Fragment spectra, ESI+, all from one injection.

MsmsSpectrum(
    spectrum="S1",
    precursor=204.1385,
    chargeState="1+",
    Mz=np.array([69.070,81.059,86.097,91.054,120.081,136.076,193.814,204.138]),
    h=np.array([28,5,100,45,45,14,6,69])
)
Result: Ion formula C13H18NO+; adduct and structure open. Class: Benzene and substituted derivatives. Retention 1.5 min.
Peaks: 69.070: C5H9+; 86.097: C5H12N+; 91.054: C7H7+; 120.081: C8H10N+; 136.076: C8H10NO+; 204.138: precursor

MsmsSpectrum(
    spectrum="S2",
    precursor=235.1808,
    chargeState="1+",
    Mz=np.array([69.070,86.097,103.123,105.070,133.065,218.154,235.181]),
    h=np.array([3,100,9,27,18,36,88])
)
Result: C14H23N2O+; most likely C14H22N2O as [M+H]+. No structure assigned. Retention 2.4 min.
Peaks: 86.097: C5H12N+; 103.123: C5H15N2+; 105.070: C8H9+; 133.065: C9H9O+; 218.154: C14H20NO+; 235.181: precursor
Structure candidates for C14H22N2O [M+H]+, most likely first: N-(5-aminopentyl)-3-phenylpropanamide, NCCCCCNC(=O)CCc1ccccc1 (in silico), p=0.13; N-(5-aminopentyl)-2-(4-methylphenyl)acetamide, Cc1ccc(CC(=O)NCCCCCN)cc1, p=0.04; none of these, p=0.83

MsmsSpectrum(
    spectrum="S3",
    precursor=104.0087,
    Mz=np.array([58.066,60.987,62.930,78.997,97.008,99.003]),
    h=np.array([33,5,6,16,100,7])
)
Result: Unknown. Retention 1.3 min.

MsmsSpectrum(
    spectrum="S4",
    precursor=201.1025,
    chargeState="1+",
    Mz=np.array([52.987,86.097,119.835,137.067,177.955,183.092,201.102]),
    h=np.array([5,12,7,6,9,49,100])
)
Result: Ion formula C12H13N2O+; adduct and structure open. Retention 1.6 min.
Peaks: 183.092: C12H11N2+; 201.102: precursor

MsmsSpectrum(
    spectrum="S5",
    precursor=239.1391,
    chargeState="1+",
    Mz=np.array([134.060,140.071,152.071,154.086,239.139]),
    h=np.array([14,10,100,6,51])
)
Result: C12H19N2O3+; most likely C12H18N2O3 as [M+H]+. No structure assigned. Retention 1.7 min.
Peaks: 134.060: C8H8NO+; 140.071: C7H10NO2+; 152.071: C8H10NO2+; 154.086: C8H12NO2+; 239.139: precursor

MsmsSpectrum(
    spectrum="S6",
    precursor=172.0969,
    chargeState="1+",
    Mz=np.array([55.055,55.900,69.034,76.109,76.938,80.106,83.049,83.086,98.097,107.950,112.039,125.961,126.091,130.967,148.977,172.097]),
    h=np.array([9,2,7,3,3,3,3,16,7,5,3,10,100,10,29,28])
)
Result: C8H14NO3+; most likely C8H13NO3 as [M+H]+. No structure assigned. Retention 2.0 min.
Peaks: 55.055: C4H7+; 69.034: C4H5O+; 83.086: C6H11+; 98.097: C6H12N+; 126.091: C7H12NO+; 172.097: precursor

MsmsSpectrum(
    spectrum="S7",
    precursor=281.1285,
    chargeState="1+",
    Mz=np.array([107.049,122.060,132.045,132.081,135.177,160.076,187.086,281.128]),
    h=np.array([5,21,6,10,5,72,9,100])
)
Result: C17H17N2O2+; most likely C17H16N2O2 as [M+H]+. No structure assigned. Retention 2.2 min.
Peaks: 107.049: C7H7O+; 122.060: C7H8NO+; 132.045: C8H6NO+; 132.081: C9H10N+; 160.076: C10H10NO+; 187.086: C11H11N2O+; 281.128: precursor
Structure candidates for C17H16N2O2 [M+H]+, most likely first: 2'-(4-hydroxyphenyl)spiro[1H-indole-3,3'-pyrrolidine]-2-one, O=C1Nc2ccccc2C12CCNC2c1ccc(O)cc1, p=0.21; C=CC(N=Cc1ccccc1O)N=Cc1ccccc1O, p=0.12; Oc1ccccc1C=NC1CC1N=Cc1ccccc1O, p=0.05; none of these, p=0.62

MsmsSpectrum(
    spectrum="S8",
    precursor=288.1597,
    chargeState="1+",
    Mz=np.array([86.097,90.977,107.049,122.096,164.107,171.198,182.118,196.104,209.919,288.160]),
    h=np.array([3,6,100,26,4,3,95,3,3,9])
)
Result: C17H22NO3+; most likely C17H21NO3 as [M+H]+. No structure assigned. Retention 2.0 min.
Peaks: 107.049: C7H7O+; 122.096: C8H12N+; 164.107: C10H14NO+; 182.118: C10H16NO2+; 288.160: precursor

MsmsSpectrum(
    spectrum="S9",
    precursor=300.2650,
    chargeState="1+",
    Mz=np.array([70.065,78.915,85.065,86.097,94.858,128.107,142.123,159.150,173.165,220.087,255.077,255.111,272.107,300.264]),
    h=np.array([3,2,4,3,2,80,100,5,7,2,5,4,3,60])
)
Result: Ion formula C16H34N3O2+; adduct and structure open. Retention 2.4 min.
Peaks: 128.107: C7H14NO+; 142.123: C8H16NO+; 159.150: C8H19N2O+; 173.165: C9H21N2O+; 300.264: precursor

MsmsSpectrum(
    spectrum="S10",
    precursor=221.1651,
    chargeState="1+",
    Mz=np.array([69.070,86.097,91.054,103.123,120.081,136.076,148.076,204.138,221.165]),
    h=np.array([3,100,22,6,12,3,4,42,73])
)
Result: C13H21N2O+; most likely C13H20N2O as [M+H]+. No structure assigned. Class: Benzene and substituted derivatives. Retention 1.5 min.
Peaks: 86.097: C5H12N+; 91.054: C7H7+; 103.123: C5H15N2+; 120.081: C8H10N+; 204.138: C13H18NO+; 221.165: precursor
Structure candidates for C13H20N2O [M+H]+, most likely first: N-(5-aminopentyl)-2-phenylacetamide, NCCCCCNC(=O)Cc1ccccc1 (in silico), p=0.23; none of these, p=0.77

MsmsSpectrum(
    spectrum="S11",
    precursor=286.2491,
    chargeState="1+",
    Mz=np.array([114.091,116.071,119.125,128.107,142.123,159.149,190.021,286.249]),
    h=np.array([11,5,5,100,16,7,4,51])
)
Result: C15H32N3O2+; most likely C15H31N3O2 as [M+H]+. No structure assigned. Retention 1.7 min.
Peaks: 114.091: C6H12NO+; 116.071: C5H10NO2+; 128.107: C7H14NO+; 142.123: C8H16NO+; 159.149: C8H19N2O+; 286.249: precursor

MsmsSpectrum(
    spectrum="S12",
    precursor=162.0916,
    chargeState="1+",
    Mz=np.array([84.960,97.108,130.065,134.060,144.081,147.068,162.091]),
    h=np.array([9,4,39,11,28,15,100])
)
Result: C10H12NO+; most likely C10H11NO as [M+H]+. No structure assigned. Retention 2.3 min.
Peaks: 130.065: C9H8N+; 134.060: C8H8NO+; 144.081: C10H10N+; 147.068: C9H9NO+•; 162.091: precursor

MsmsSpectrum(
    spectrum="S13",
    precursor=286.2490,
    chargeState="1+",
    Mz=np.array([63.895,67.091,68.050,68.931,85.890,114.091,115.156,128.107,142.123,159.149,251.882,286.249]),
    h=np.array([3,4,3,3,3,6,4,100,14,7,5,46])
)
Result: C15H32N3O2+; most likely C15H31N3O2 as [M+H]+. No structure assigned. Retention 1.4 min.
Peaks: 114.091: C6H12NO+; 128.107: C7H14NO+; 142.123: C8H16NO+; 159.149: C8H19N2O+; 286.249: precursor

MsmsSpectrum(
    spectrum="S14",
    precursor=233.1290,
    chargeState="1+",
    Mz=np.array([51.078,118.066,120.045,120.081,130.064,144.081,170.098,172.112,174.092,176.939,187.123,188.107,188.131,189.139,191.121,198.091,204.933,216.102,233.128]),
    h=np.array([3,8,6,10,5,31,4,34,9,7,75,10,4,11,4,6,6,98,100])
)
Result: Ion formula C13H17N2O2+; adduct and structure open. Retention 2.3 min.
Peaks: 118.066: C8H8N+; 120.045: C7H6NO+; 120.081: C8H10N+; 144.081: C10H10N+; 172.112: C12H14N+; 174.092: C11H12NO+; 187.123: C12H15N2+; 188.107: C12H14NO+; 189.139: C12H17N2+; 198.091: C13H12NO+; 216.102: C13H14NO2+; 233.128: precursor

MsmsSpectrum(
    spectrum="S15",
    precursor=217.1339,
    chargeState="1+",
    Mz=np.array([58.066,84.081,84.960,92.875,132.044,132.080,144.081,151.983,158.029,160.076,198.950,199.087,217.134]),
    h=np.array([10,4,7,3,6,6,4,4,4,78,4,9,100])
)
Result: Ion formula C13H17N2O+; adduct and structure open. Class: Indoles and derivatives. Retention 1.8 min.
Peaks: 58.066: C3H8N+; 84.081: C5H10N+; 132.044: C8H6NO+; 132.080: C9H10N+; 144.081: C10H10N+; 160.076: C10H10NO+; 217.134: precursor

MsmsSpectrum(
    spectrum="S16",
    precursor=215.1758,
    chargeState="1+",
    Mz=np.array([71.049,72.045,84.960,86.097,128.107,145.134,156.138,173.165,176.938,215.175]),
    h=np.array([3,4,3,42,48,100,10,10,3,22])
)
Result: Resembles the [M+H]+ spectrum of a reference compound (CCC(=O)NCCCCCNC(C)=O, m/z 201.1598); the precursor differs by +CH2. (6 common, 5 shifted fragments) Likely C11H22N2O2, observed as [M+H]+. Likely change: one more CH2 (methylated form or homolog). Retention 2.2 min.
Peaks: 71.049: C4H7O+; 72.045: C3H6NO+; 86.097: C5H12N+; 128.107: C7H14NO+; 145.134: C7H17N2O+; 156.138: C9H18NO+; 173.165: C9H21N2O+; 215.175: precursor

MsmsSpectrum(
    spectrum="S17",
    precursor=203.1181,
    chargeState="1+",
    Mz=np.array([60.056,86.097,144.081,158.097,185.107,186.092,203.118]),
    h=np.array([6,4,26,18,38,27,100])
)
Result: C12H15N2O+; most likely C12H14N2O as [M+H]+. No structure assigned. Retention 2.4 min.
Peaks: 144.081: C10H10N+; 158.097: C11H12N+; 185.107: C12H13N2+; 186.092: C12H12NO+; 203.118: precursor

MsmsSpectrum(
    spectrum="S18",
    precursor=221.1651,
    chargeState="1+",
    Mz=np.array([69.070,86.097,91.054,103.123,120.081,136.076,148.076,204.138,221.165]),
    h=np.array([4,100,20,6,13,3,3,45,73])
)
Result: C13H21N2O+; most likely C13H20N2O as [M+H]+. No structure assigned. Class: Benzene and substituted derivatives. Retention 1.9 min.
Peaks: 86.097: C5H12N+; 91.054: C7H7+; 103.123: C5H15N2+; 120.081: C8H10N+; 204.138: C13H18NO+; 221.165: precursor
Structure candidates for C13H20N2O [M+H]+, most likely first: N-(5-aminopentyl)-2-phenylacetamide, NCCCCCNC(=O)Cc1ccccc1 (in silico), p=0.23; none of these, p=0.77

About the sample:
Source given for the study: environmental samples
Instrument: Q Exactive
Study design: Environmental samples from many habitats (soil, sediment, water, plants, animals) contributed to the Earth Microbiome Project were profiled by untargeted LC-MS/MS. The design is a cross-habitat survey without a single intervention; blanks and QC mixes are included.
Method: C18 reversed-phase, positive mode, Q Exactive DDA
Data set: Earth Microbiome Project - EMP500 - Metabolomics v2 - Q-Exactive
